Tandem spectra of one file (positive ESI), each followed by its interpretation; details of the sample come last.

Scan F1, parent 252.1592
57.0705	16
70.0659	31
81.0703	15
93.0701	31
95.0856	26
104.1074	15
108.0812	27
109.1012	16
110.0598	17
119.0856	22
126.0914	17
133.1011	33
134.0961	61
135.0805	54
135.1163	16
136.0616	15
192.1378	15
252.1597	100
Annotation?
Composition C14H22NO3+; not identified further. (p = 0.99). Retention 67 s.
Peaks:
- 252.1597: C14H22NO3+ (precursor)
- 192.1378: C12H18NO+ loss of C2H4O2
- 135.0805: C9H11O+ loss of C5H11NO2
- 134.0961: C9H12N+ loss of C5H10O3
- 126.0914: C7H12NO+ loss of C7H10O2
- 119.0856: C9H11+ loss of C5H11NO3
- 110.0598: C6H8NO+ loss of C8H14O2
- 109.1012: C8H13+ loss of C6H9NO3
- 108.0812: C7H10N+ loss of C7H12O3
- 104.1074: C5H14NO+ loss of C9H8O2
- 95.0856: C7H11+ loss of C7H11NO3
- 93.0701: C7H9+ loss of C7H13NO3
- 81.0703: C6H9+ loss of C8H13NO3
- 70.0659: C4H8N+ loss of C10H14O3
- 57.0705: C4H9+ loss of C10H13NO3

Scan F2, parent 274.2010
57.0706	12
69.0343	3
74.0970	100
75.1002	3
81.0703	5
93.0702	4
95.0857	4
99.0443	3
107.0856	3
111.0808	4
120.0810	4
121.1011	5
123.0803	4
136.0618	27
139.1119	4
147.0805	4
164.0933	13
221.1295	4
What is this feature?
Composition C14H28NO4+; not identified further. (p = 0.95). Retention 68 s.
Peaks:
- 147.0805: C10H11O+ loss of C4H17NO3
- 139.1119: C9H15O+ loss of C5H13NO3
- 123.0803: C8H11O+ loss of C6H17NO3
- 111.0808: C7H11O+ loss of C7H17NO3
- 81.0703: C6H9+ loss of C8H19NO4
- 57.0706: C4H9+

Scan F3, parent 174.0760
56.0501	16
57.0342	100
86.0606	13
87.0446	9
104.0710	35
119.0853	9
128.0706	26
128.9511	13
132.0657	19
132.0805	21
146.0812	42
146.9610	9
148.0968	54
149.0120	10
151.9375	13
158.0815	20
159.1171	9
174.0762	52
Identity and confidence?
Composition C7H12NO4+; not identified further. (p = 0.98). Retention 71 s.
Peaks:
- 174.0762: C7H12NO4+ (precursor)
- 146.0812: C6H12NO3+ loss of CO
- 132.0657: C5H10NO3+ loss of C2H2O
- 128.0706: C6H10NO2+ loss of CH2O2
- 104.0710: C4H10NO2+ loss of C3H2O2
- 87.0446: C4H7O2+ loss of C3H5NO2
- 86.0606: C4H8NO+ loss of C3H4O3
- 57.0342: C3H5O+ loss of C4H7NO3
- 56.0501: C3H6N+ loss of C4H6O4

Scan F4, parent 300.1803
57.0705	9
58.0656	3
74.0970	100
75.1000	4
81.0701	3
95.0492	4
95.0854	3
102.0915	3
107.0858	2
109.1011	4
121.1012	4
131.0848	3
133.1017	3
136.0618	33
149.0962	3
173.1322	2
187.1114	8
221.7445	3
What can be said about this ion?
Composition C15H26NO5+; not identified further. (p = 0.99). Retention 72 s.
Peaks:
- 187.1114: C13H15O+ loss of C2H11NO4
- 57.0705: C4H9+

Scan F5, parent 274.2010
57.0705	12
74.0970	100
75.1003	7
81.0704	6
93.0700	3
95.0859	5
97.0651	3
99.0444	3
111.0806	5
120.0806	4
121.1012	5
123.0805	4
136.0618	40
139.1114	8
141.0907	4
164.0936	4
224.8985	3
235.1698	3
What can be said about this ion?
Composition C14H28NO4+; not identified further. (p = 0.95). Retention 73 s.
Peaks:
- 141.0907: C8H13O2+ loss of C6H15NO2
- 139.1114: C9H15O+ loss of C5H13NO3
- 123.0805: C8H11O+ loss of C6H17NO3
- 111.0806: C7H11O+ loss of C7H17NO3
- 95.0859: C7H11+ loss of C7H17NO4
- 81.0704: C6H9+ loss of C8H19NO4
- 57.0705: C4H9+

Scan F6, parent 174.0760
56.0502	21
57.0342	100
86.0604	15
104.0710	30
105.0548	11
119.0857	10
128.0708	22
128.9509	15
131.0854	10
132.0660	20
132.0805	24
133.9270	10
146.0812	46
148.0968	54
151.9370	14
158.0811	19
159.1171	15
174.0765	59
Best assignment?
Composition C7H12NO4+; not identified further. (p = 0.98). Retention 76 s.
Peaks:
- 174.0765: C7H12NO4+ (precursor)
- 146.0812: C6H12NO3+ loss of CO
- 132.0660: C5H10NO3+ loss of C2H2O
- 128.0708: C6H10NO2+ loss of CH2O2
- 105.0548: C4H9O3+ loss of C3H3NO
- 104.0710: C4H10NO2+ loss of C3H2O2
- 86.0604: C4H8NO+ loss of C3H4O3
- 57.0342: C3H5O+ loss of C4H7NO3
- 56.0502: C3H6N+ loss of C4H6O4

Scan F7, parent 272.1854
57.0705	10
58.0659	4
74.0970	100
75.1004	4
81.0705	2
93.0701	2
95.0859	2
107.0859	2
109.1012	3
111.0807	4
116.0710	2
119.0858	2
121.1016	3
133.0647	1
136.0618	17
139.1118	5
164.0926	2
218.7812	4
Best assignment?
Composition C14H26NO4+; not identified further. (p = 1.00). Retention 78 s.
Peaks:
- 139.1118: C9H15O+ loss of C5H11NO3
- 57.0705: C4H9+

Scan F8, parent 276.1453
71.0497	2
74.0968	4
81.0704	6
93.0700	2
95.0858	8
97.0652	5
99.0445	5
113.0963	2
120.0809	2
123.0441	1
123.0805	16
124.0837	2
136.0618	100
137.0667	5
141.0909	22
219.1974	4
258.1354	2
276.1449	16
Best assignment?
C13H18N5O2+ fits the precursor and fragments; [M+H]+ of C13H17N5O2. Structure not assigned. Retention 78 s.
Peaks:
- 276.1449: C13H18N5O2+ (precursor)
- 141.0909: C8H13O2+ loss of C5H5N5
- 123.0805: C8H11O+ loss of C5H7N5O
- 99.0445: C5H7O2+ loss of C8H11N5
- 97.0652: C6H9O+ loss of C7H9N5O
- 95.0858: C7H11+ loss of C6H7N5O2
- 81.0704: C6H9+ loss of C7H9N5O2
- 74.0968: C4H12N+

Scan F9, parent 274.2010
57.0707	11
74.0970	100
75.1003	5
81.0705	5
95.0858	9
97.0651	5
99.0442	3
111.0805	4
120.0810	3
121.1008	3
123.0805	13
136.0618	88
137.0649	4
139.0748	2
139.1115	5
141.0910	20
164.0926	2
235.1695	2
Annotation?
Composition C14H28NO4+; not identified further. (p = 0.95). Retention 79 s.
Peaks:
- 141.0910: C8H13O2+ loss of C6H15NO2
- 139.1115: C9H15O+ loss of C5H13NO3
- 123.0805: C8H11O+ loss of C6H17NO3
- 111.0805: C7H11O+ loss of C7H17NO3
- 97.0651: C6H9O+ loss of C8H19NO3
- 95.0858: C7H11+ loss of C7H17NO4
- 81.0705: C6H9+ loss of C8H19NO4
- 57.0707: C4H9+

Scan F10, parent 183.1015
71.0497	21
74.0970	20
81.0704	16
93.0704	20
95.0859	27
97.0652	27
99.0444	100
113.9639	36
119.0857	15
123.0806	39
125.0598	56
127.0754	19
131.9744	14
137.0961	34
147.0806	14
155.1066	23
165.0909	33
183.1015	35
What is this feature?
Composition C10H15O3+; not identified further. (p = 1.00). Retention 81 s.
Peaks:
- 183.1015: C10H15O3+ (precursor)
- 165.0909: C10H13O2+ loss of H2O
- 155.1066: C9H15O2+ loss of CO
- 147.0806: C10H11O+ loss of 2 H2O
- 137.0961: C9H13O+ loss of CH2O2
- 127.0754: C7H11O2+ loss of C3H4O
- 125.0598: C7H9O2+ loss of C3H6O
- 123.0806: C8H11O+ loss of C2H4O2
- 119.0857: C9H11+ loss of CH2O2 + H2O
- 99.0444: C5H7O2+ loss of C5H8O
- 97.0652: C6H9O+ loss of C4H6O2
- 95.0859: C7H11+ loss of C3H4O3
- 93.0704: C7H9+ loss of C3H6O3
- 81.0704: C6H9+ loss of C4H6O3
- 71.0497: C4H7O+ loss of C6H8O2

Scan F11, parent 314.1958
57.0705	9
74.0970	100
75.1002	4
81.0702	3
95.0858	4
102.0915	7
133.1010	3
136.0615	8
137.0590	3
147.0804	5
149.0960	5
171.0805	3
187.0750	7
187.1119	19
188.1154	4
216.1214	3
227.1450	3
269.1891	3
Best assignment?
Composition C16H28NO5+; not identified further. (p = 0.99). Retention 81 s.
Peaks:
- 187.1119: C13H15O+ loss of C3H13NO4
- 149.0960: C10H13O+ loss of C6H15NO4
- 147.0804: C10H11O+ loss of C6H17NO4
- 57.0705: C4H9+

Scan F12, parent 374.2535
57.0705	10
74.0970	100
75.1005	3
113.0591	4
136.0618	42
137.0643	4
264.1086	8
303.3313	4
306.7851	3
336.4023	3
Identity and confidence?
Unassigned. Retention 84 s.

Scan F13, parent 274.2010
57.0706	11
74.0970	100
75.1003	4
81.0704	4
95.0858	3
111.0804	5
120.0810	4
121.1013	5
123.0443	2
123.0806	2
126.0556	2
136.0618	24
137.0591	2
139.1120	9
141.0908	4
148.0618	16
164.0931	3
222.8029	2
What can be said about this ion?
Composition C14H28NO4+; not identified further. (p = 0.95). Retention 84 s.
Peaks:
- 141.0908: C8H13O2+ loss of C6H15NO2
- 139.1120: C9H15O+ loss of C5H13NO3
- 111.0804: C7H11O+ loss of C7H17NO3
- 57.0706: C4H9+

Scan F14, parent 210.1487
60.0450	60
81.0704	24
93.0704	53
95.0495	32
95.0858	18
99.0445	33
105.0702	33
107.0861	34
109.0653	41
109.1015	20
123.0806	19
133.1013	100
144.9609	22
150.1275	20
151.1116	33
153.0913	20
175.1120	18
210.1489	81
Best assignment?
Composition C12H20NO2+; not identified further. (p = 1.00). Retention 86 s.
Peaks:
- 210.1489: C12H20NO2+ (precursor)
- 175.1120: C12H15O+ loss of H2O + NH3
- 153.0913: C9H13O2+ loss of C3H7N
- 151.1116: C10H15O+ loss of C2H5NO
- 150.1275: C10H16N+ loss of C2H4O2
- 123.0806: C8H11O+ loss of C4H9NO
- 109.1015: C8H13+ loss of C4H7NO2
- 109.0653: C7H9O+ loss of C5H11NO
- 107.0861: C8H11+ loss of C4H9NO2
- 105.0702: C8H9+ loss of C4H11NO2
- 99.0445: C5H7O2+ loss of C7H13N
- 95.0858: C7H11+ loss of C5H9NO2
- 95.0495: C6H7O+ loss of C6H13NO
- 93.0704: C7H9+ loss of C5H11NO2
- 81.0704: C6H9+ loss of C6H11NO2
- 60.0450: C2H6NO+ loss of C10H14O

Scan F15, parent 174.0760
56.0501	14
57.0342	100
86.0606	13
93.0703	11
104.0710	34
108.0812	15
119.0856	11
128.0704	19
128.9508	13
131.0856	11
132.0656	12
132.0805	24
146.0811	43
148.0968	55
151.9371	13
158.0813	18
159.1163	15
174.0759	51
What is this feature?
Composition C7H12NO4+; not identified further. (p = 0.98). Retention 86 s.
Peaks:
- 174.0759: C7H12NO4+ (precursor)
- 146.0811: C6H12NO3+ loss of CO
- 132.0656: C5H10NO3+ loss of C2H2O
- 128.0704: C6H10NO2+ loss of CH2O2
- 104.0710: C4H10NO2+ loss of C3H2O2
- 86.0606: C4H8NO+ loss of C3H4O3
- 57.0342: C3H5O+ loss of C4H7NO3
- 56.0501: C3H6N+ loss of C4H6O4

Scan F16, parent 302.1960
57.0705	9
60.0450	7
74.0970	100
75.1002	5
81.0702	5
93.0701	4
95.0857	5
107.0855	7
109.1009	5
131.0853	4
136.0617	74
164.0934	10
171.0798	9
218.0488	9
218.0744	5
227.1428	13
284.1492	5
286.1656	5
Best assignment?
Composition C15H28NO5+; not identified further. (p = 0.99). Retention 87 s.
Peaks:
- 286.1656: C14H24NO5+ loss of CH4
- 171.0798: C12H11O+ loss of C3H17NO4
- 109.1009: C8H13+ loss of C7H15NO5
- 107.0855: C8H11+ loss of C7H17NO5
- 95.0857: C7H11+
- 93.0701: C7H9+
- 81.0702: C6H9+
- 57.0705: C4H9+

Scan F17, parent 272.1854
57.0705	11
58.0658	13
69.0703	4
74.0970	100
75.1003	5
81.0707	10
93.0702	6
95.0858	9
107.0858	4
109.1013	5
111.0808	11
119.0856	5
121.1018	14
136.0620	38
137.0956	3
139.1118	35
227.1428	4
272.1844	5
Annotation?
Composition C14H26NO4+; not identified further. (p = 1.00). Retention 88 s.
Peaks:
- 272.1844: C14H26NO4+ (precursor)
- 139.1118: C9H15O+ loss of C5H11NO3
- 119.0856: C9H11+ loss of C5H15NO4
- 111.0808: C7H11O+ loss of C7H15NO3
- 109.1013: C8H13+ loss of C6H13NO4
- 95.0858: C7H11+ loss of C7H15NO4
- 93.0702: C7H9+ loss of C7H17NO4
- 81.0707: C6H9+ loss of C8H17NO4
- 69.0703: C5H9+
- 57.0705: C4H9+

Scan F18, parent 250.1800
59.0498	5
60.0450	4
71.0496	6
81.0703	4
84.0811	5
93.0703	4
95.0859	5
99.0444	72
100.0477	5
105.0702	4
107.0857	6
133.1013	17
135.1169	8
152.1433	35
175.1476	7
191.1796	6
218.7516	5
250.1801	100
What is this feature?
Composition C15H24NO2+; not identified further. (p = 0.98). Retention 90 s.
Peaks:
- 250.1801: C15H24NO2+ (precursor)
- 191.1796: C14H23+ loss of CHNO2
- 175.1476: C13H19+ loss of C2H5NO2
- 152.1433: C10H18N+ loss of C5H6O2
- 107.0857: C8H11+ loss of C7H13NO2
- 105.0702: C8H9+ loss of C7H15NO2
- 99.0444: C5H7O2+ loss of C10H17N
- 95.0859: C7H11+ loss of C8H13NO2
- 93.0703: C7H9+ loss of C8H15NO2
- 84.0811: C5H10N+ loss of C10H14O2
- 81.0703: C6H9+ loss of C9H15NO2
- 71.0496: C4H7O+ loss of C11H17NO
- 60.0450: C2H6NO+ loss of C13H18O
- 59.0498: C3H7O+ loss of C12H17NO

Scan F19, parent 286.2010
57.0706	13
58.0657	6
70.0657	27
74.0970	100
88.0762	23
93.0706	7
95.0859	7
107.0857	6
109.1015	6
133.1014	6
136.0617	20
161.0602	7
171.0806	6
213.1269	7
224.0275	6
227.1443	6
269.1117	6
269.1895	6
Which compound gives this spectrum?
Composition C15H28NO4+; not identified further. (p = 1.00). Retention 90 s.
Peaks:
- 109.1015: C8H13+ loss of C7H15NO4
- 107.0857: C8H11+ loss of C7H17NO4
- 95.0859: C7H11+ loss of C8H17NO4
- 93.0706: C7H9+ loss of C8H19NO4
- 57.0706: C4H9+

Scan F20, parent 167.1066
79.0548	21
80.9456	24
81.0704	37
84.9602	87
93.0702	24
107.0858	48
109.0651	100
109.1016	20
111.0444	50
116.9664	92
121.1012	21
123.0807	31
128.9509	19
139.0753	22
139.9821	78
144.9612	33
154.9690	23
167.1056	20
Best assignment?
C10H15O2+; most likely C10H14O2 as [M+H]+. No structure assigned. (p = 0.95). Retention 90 s.
Peaks:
- 167.1056: C10H15O2+ (precursor)
- 139.0753: C8H11O2+ loss of C2H4
- 123.0807: C8H11O+ loss of C2H4O
- 111.0444: C6H7O2+ loss of C4H8
- 109.1016: C8H13+ loss of C2H2O2
- 109.0651: C7H9O+ loss of C3H6O
- 107.0858: C8H11+ loss of C2H4O2
- 93.0702: C7H9+ loss of C3H6O2
- 81.0704: C6H9+ loss of C4H6O2
- 79.0548: C6H7+ loss of C4H8O2

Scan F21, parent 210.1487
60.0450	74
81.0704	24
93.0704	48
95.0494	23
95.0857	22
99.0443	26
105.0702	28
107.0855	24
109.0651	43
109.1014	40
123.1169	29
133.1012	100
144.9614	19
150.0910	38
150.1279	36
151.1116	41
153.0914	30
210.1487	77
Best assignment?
Composition C12H20NO2+; not identified further. (p = 1.00). Retention 91 s.
Peaks:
- 210.1487: C12H20NO2+ (precursor)
- 153.0914: C9H13O2+ loss of C3H7N
- 151.1116: C10H15O+ loss of C2H5NO
- 150.1279: C10H16N+ loss of C2H4O2
- 150.0910: C9H12NO+ loss of C3H8O
- 109.1014: C8H13+ loss of C4H7NO2
- 109.0651: C7H9O+ loss of C5H11NO
- 107.0855: C8H11+ loss of C4H9NO2
- 105.0702: C8H9+ loss of C4H11NO2
- 99.0443: C5H7O2+ loss of C7H13N
- 95.0857: C7H11+ loss of C5H9NO2
- 95.0494: C6H7O+ loss of C6H13NO
- 93.0704: C7H9+ loss of C5H11NO2
- 81.0704: C6H9+ loss of C6H11NO2
- 60.0450: C2H6NO+ loss of C10H14O

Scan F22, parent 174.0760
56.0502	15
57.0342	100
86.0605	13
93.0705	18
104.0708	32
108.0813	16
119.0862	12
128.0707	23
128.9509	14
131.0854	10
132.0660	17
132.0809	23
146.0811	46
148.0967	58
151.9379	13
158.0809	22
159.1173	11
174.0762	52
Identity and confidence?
Composition C7H12NO4+; not identified further. (p = 0.98). Retention 92 s.
Peaks:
- 174.0762: C7H12NO4+ (precursor)
- 146.0811: C6H12NO3+ loss of CO
- 132.0660: C5H10NO3+ loss of C2H2O
- 128.0707: C6H10NO2+ loss of CH2O2
- 104.0708: C4H10NO2+ loss of C3H2O2
- 86.0605: C4H8NO+ loss of C3H4O3
- 57.0342: C3H5O+ loss of C4H7NO3
- 56.0502: C3H6N+ loss of C4H6O4

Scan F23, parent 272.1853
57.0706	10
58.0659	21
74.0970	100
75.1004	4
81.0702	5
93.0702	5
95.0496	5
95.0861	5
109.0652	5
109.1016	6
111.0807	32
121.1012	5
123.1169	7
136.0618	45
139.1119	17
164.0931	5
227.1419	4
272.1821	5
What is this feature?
Composition C14H26NO4+; not identified further. (p = 1.00). Retention 94 s.
Peaks:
- 139.1119: C9H15O+ loss of C5H11NO3
- 111.0807: C7H11O+ loss of C7H15NO3
- 109.1016: C8H13+ loss of C6H13NO4
- 109.0652: C7H9O+ loss of C7H17NO3
- 95.0861: C7H11+ loss of C7H15NO4
- 95.0496: C6H7O+ loss of C8H19NO3
- 93.0702: C7H9+ loss of C7H17NO4
- 81.0702: C6H9+ loss of C8H17NO4
- 57.0706: C4H9+

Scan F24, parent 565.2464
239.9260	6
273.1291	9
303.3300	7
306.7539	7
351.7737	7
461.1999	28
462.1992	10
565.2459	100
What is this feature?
No confident match or formula. Retention 95 s.

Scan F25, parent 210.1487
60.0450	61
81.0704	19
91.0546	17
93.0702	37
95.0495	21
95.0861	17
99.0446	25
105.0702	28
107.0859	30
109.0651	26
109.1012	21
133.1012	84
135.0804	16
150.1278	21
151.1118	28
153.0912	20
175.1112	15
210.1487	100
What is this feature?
Composition C12H20NO2+; not identified further. (p = 1.00). Retention 97 s.
Peaks:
- 210.1487: C12H20NO2+ (precursor)
- 175.1112: C12H15O+ loss of H2O + NH3
- 153.0912: C9H13O2+ loss of C3H7N
- 151.1118: C10H15O+ loss of C2H5NO
- 150.1278: C10H16N+ loss of C2H4O2
- 135.0804: C9H11O+ loss of C3H9NO
- 109.1012: C8H13+ loss of C4H7NO2
- 109.0651: C7H9O+ loss of C5H11NO
- 107.0859: C8H11+ loss of C4H9NO2
- 105.0702: C8H9+ loss of C4H11NO2
- 99.0446: C5H7O2+ loss of C7H13N
- 95.0861: C7H11+ loss of C5H9NO2
- 95.0495: C6H7O+ loss of C6H13NO
- 93.0702: C7H9+ loss of C5H11NO2
- 91.0546: C7H7+ loss of C5H13NO2
- 81.0704: C6H9+ loss of C6H11NO2
- 60.0450: C2H6NO+ loss of C10H14O

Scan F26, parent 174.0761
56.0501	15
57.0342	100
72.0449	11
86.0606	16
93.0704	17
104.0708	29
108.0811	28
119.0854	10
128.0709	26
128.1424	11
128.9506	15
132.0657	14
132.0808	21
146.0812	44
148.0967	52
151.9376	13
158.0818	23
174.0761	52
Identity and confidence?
Composition C7H12NO4+; not identified further. (p = 0.98). Retention 98 s.
Peaks:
- 174.0761: C7H12NO4+ (precursor)
- 146.0812: C6H12NO3+ loss of CO
- 132.0657: C5H10NO3+ loss of C2H2O
- 128.0709: C6H10NO2+ loss of CH2O2
- 104.0708: C4H10NO2+ loss of C3H2O2
- 86.0606: C4H8NO+ loss of C3H4O3
- 72.0449: C3H6NO+ loss of C4H6O3
- 57.0342: C3H5O+ loss of C4H7NO3
- 56.0501: C3H6N+ loss of C4H6O4

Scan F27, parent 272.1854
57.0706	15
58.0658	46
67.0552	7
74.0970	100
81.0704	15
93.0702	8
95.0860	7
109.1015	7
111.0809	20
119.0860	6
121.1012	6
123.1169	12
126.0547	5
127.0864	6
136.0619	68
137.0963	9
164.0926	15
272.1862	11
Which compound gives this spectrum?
Composition C14H26NO4+; not identified further. (p = 1.00). Retention 100 s.
Peaks:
- 272.1862: C14H26NO4+ (precursor)
- 164.0926: C6H14NO4+ loss of C8H12
- 137.0963: C9H13O+ loss of C5H13NO3
- 119.0860: C9H11+ loss of C5H15NO4
- 111.0809: C7H11O+ loss of C7H15NO3
- 109.1015: C8H13+ loss of C6H13NO4
- 95.0860: C7H11+ loss of C7H15NO4
- 93.0702: C7H9+ loss of C7H17NO4
- 81.0704: C6H9+ loss of C8H17NO4
- 67.0552: C5H7+
- 57.0706: C4H9+

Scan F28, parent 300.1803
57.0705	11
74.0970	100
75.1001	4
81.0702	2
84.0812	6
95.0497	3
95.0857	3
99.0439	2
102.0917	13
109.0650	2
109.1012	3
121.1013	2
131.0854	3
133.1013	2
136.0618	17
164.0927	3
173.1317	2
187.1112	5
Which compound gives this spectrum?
Composition C15H26NO5+; not identified further. (p = 0.99). Retention 102 s.
Peaks:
- 187.1112: C13H15O+ loss of C2H11NO4
- 57.0705: C4H9+

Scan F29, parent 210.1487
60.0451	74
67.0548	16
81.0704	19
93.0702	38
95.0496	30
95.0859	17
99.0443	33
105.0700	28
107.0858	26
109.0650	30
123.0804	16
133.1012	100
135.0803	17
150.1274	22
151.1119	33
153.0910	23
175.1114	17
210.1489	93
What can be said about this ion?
Composition C12H20NO2+; not identified further. (p = 1.00). Retention 103 s.
Peaks:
- 210.1489: C12H20NO2+ (precursor)
- 175.1114: C12H15O+ loss of H2O + NH3
- 153.0910: C9H13O2+ loss of C3H7N
- 151.1119: C10H15O+ loss of C2H5NO
- 150.1274: C10H16N+ loss of C2H4O2
- 135.0803: C9H11O+ loss of C3H9NO
- 123.0804: C8H11O+ loss of C4H9NO
- 109.0650: C7H9O+ loss of C5H11NO
- 107.0858: C8H11+ loss of C4H9NO2
- 105.0700: C8H9+ loss of C4H11NO2
- 99.0443: C5H7O2+ loss of C7H13N
- 95.0859: C7H11+ loss of C5H9NO2
- 95.0496: C6H7O+ loss of C6H13NO
- 93.0702: C7H9+ loss of C5H11NO2
- 81.0704: C6H9+ loss of C6H11NO2
- 67.0548: C5H7+ loss of C7H13NO2
- 60.0451: C2H6NO+ loss of C10H14O

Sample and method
Source given for the study: environmental samples
Acquired on: Q Exactive HF
Preparation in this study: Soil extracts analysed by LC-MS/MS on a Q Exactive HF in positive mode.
This injection: setting: forest; method: positive mode LC-MS/MS, Q Exactive HF; material: forest soil
Project: Tuebingen Forest Soil Meta-Metabolome
Tags: Soil, Meta-Metabolome
